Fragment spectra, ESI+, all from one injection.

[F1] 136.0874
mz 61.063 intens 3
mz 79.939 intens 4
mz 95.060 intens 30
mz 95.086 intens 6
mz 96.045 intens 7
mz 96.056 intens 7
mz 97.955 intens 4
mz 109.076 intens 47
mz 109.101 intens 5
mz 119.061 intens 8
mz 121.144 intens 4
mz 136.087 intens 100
Ion formula C7H10N3+; adduct and structure open. tR 6.6 min.

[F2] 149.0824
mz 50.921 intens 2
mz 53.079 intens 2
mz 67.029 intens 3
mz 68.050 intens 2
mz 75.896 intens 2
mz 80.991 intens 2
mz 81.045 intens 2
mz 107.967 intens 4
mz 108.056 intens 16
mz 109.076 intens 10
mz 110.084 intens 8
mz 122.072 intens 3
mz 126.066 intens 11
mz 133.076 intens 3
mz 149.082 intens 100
Ion formula C7H9N4+; adduct and structure open. tR 6.5 min.

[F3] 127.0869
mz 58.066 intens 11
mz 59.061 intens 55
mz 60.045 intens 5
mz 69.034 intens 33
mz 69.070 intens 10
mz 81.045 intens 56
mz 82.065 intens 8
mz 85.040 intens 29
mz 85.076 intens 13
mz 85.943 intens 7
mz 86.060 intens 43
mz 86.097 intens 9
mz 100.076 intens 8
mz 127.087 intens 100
Ion formula C6H11N2O+; adduct and structure open. tR 6.3 min.

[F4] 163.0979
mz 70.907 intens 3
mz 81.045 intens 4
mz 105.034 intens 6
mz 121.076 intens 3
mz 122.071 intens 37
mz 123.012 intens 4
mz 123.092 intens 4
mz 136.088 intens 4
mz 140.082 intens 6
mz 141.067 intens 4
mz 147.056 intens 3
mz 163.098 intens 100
Ion formula C8H11N4+; adduct and structure open. tR 6.3 min.

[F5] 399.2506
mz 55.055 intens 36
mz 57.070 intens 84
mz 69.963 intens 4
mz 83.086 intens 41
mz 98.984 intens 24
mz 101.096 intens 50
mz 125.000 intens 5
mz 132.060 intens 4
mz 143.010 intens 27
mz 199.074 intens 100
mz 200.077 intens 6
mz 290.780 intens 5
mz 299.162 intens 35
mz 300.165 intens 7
Tri(butoxyethyl)phosphate, CCCCOCCOP(=O)(OCCOCCCC)OCCOCCCC; C18H39O7P, [M+H]+. No standard was run. Likely class: Organic phosphoric acids and derivatives. tR 6.5 min.
Possible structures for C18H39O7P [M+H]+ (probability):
Tri(butoxyethyl)phosphate, CCCCOCCOP(=O)(OCCOCCCC)OCCOCCCC, p=96%
not listed, p=4%

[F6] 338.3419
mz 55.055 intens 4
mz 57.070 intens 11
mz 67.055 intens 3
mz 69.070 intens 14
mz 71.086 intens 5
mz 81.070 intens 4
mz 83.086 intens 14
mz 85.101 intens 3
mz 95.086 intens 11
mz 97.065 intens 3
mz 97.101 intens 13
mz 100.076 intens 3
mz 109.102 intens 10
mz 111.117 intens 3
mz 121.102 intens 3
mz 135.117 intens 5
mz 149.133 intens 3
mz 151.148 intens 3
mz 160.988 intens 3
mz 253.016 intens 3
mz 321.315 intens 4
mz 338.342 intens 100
C22H43NO, [M+H]+: FA 22:1 amide or an isomer (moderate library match). Belongs to fatty acid amide. tR 6.4 min.

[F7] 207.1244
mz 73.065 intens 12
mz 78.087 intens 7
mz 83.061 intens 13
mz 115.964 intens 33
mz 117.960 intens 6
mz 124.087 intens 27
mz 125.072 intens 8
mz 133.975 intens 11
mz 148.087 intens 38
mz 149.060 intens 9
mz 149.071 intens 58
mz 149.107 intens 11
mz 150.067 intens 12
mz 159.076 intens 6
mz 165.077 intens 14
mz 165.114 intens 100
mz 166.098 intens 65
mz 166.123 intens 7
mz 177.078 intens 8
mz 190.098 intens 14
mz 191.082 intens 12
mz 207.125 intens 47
Ion formula C10H15N4O+; adduct and structure open. tR 6.3 min.

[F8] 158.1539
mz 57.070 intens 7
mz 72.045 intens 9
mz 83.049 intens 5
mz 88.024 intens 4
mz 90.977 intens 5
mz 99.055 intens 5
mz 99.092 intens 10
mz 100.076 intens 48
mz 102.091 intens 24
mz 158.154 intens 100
Likely formula C9H19NO ([M+H]+, ion C9H20NO+). tR 6.5 min.

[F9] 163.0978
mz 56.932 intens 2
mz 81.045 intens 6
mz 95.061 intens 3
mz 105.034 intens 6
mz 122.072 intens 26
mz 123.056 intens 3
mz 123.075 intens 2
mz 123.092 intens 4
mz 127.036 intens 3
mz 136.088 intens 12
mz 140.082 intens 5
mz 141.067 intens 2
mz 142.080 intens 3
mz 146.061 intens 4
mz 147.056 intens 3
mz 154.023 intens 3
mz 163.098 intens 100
Ion formula C8H11N4+; adduct and structure open. tR 6.5 min.

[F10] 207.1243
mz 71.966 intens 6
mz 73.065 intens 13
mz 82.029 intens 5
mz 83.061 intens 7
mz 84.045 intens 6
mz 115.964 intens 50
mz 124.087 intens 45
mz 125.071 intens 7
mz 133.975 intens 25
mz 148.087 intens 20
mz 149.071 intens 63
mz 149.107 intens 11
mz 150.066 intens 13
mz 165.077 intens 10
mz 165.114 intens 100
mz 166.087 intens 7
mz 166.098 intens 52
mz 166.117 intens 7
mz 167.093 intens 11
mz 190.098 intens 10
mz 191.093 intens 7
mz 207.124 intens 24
Ion formula C10H15N4O+; adduct and structure open. tR 6.5 min.

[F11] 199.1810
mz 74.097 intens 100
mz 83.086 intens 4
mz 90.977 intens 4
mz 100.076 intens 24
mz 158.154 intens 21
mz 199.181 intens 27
Likely formula C11H22N2O ([M+H]+, ion C11H23N2O+). Likely class: Organic carbonic acids and derivatives. tR 6.6 min.
Possible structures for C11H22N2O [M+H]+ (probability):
3-cyclohexyl-1,1-diethylurea, CCN(CC)C(=O)NC1CCCCC1, p=20%
not listed, p=80%

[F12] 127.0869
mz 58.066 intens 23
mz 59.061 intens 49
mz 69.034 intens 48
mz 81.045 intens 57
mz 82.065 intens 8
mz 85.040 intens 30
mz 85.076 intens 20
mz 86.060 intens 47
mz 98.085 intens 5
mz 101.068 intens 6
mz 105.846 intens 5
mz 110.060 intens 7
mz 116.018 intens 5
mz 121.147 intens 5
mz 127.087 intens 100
Ion formula C6H11N2O+; adduct and structure open. tR 6.5 min.

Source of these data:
Species: Mus musculus
Instrument: Q Exactive
Material: blood plasma
Time: 10 weeks
Project: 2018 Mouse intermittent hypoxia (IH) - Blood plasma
